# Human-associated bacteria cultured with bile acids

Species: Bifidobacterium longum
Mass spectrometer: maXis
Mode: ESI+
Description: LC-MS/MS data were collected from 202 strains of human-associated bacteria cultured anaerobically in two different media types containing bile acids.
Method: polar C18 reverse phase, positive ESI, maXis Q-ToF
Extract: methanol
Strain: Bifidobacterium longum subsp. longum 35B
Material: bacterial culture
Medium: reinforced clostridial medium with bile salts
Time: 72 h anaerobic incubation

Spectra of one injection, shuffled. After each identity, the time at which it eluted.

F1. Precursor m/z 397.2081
84.0434	13
86.0960	15	C5H12N+
120.0799	13	C8H10N+
127.0859	11	C6H11N2O+
141.0677	12
169.0606	13	C7H9N2O3+
183.1483	46	C10H19N2O+
229.1548	100	C11H21N2O3+ (loss of C7H8N2O3)
230.1587	16
266.1137	28	C12H16N3O4+ (loss of C6H13NO2)
Result: Ion C18H29N4O6+, likely [M+H]+ of C18H28N4O6; structure open. Likely class: Polypeptides. Estimated probability 0.95. RT = 2.53 min.
Structure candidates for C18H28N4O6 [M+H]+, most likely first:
  12% CCC(C)C(NC(=O)C1CCCN1C(=O)CNC(=O)C1CCC(=O)N1)C(=O)O (in silico)
  6% CC(C)CC(NC(=O)C1CCCN1C(=O)CNC(=O)C1CCC(=O)N1)C(=O)O (in silico)
  82% other

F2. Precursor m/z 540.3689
120.0808	89	C8H10N+
166.0864	100	C9H12NO2+
185.1319	16	C14H17+
200.9551	21
215.1787	25	C16H23+
248.1341	18
321.2578	40	C24H33+
339.2708	59
340.2703	14
504.3496	42	C33H46NO3+ (loss of 2 H2O)
Result: [M+H]+ of Phe-DCA (C33H49NO5); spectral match. CC(CCC(=O)NC(Cc1ccccc1)C(=O)O)C1CCC2C3CCC4CC(O)CCC4(C)C3CC(O)C12C The spectrum does not separate it from Phenylalanine conjugated chenodeoxycholic acid (CC(CCC(=O)NC(Cc1ccccc1)C(=O)O)C1CCC2C3C(O)CC4CC(O)CCC4(C)C3CCC12C). RT = 6.21 min

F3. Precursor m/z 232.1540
83.0600	9
84.0800	16	C5H10N+ (loss of C6H12O4)
85.0282	100	C4H5O2+ (loss of C7H17NO2)
126.0542	24	C6H8NO2+ (loss of C5H14O2)
129.1066	9
144.1050	7
146.0287	31
173.0752	8
184.0444	21
192.0313	8
Result: Ion formula C11H22NO4+; adduct and structure open. Estimated probability 0.98. RT = 1.43 min

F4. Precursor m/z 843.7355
184.0733	100	C5H15NO4P+
185.0799	18
226.9542	45
300.9040	23
335.0490	11
370.8837	12
510.9680	13
636.6638	12	C42H86NO2+
637.0048	12
745.1744	13
Result: [M+H]+ of SM 44:1;O2, C49H99N2O6P (rule-based lipid annotation). Sum composition; the individual chains are not resolved. RT = 6.51 min

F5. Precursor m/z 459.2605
86.0963	9	C5H12N+
98.0600	10	C5H8NO+
126.0539	13
169.1339	24	C9H17N2O+
197.1292	16	C10H17N2O2+
229.1547	8	C11H21N2O3+
263.1399	100	C14H19N2O3+ (loss of C10H16N2O2)
264.1439	22
360.1925	52	C19H26N3O4+ (loss of C5H9NO)
361.1956	12
Result: Ion C24H35N4O5+, likely [M+H]+ of C24H34N4O5; structure open. Likely class: Polypeptides. Estimated probability 0.97. RT = 2.62 min.
Structure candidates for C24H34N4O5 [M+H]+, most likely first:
  23% CC(C)C(N)C(=O)N1CCCC1C(=O)N1CCCC1C(=O)NC(Cc1ccccc1)C(=O)O (in silico)
  77% other

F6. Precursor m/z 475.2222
86.0964	6	C5H12N+
104.0529	5	C4H10NS+
153.0663	4
159.0598	4
171.0762	38	C7H11N2O3+
172.0792	5
183.1491	7	C10H19N2O+
219.0803	19
229.1549	100	C11H21N2O3+
230.1580	13
Result: Ion C20H35N4O7S+, likely [M+H]+ of C20H34N4O7S; structure open. Estimated probability 0.99. RT = 2.54 min.
Structure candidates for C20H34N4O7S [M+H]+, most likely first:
  12% CCC(C)C(NC(=O)C1CCCN1C(=O)C(CCSC)NC(=O)C(N)CC(=O)O)C(=O)O (in silico)
  4% CSCCC(NC(=O)C(N)CC(=O)O)C(=O)N1CCCC1C(=O)NC(CC(C)C)C(=O)O (in silico)
  84% other

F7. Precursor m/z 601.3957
110.0720	29	C5H8N3+
156.0779	100
157.0783	9
210.0866	6	C9H12N3O3+
227.1142	16	C9H15N4O3+
565.3833	23
566.3771	8
583.3856	53	C33H51N4O5+ (loss of H2O)
584.3868	16
601.3950	59	C33H53N4O6+ (precursor)
Result: Ion C33H53N4O6+, likely [M+H]+ of C33H52N4O6; structure open. Likely class: Steroids and steroid derivatives. Estimated probability 0.96. RT = 3.94 min

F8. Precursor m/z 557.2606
114.0585	9
116.0704	100	C5H10NO2+
130.0500	10	C5H8NO3+
136.0765	79	C8H10NO+
137.0768	10
167.0815	13	C8H11N2O2+
262.1060	9
279.1346	84	C14H19N2O4+
280.1378	19
555.2671	12
Result: Ion formula C28H37N4O8+; adduct and structure open. Likely class: Carboxylic acids and derivatives. Estimated probability 0.99. RT = 1.60 min
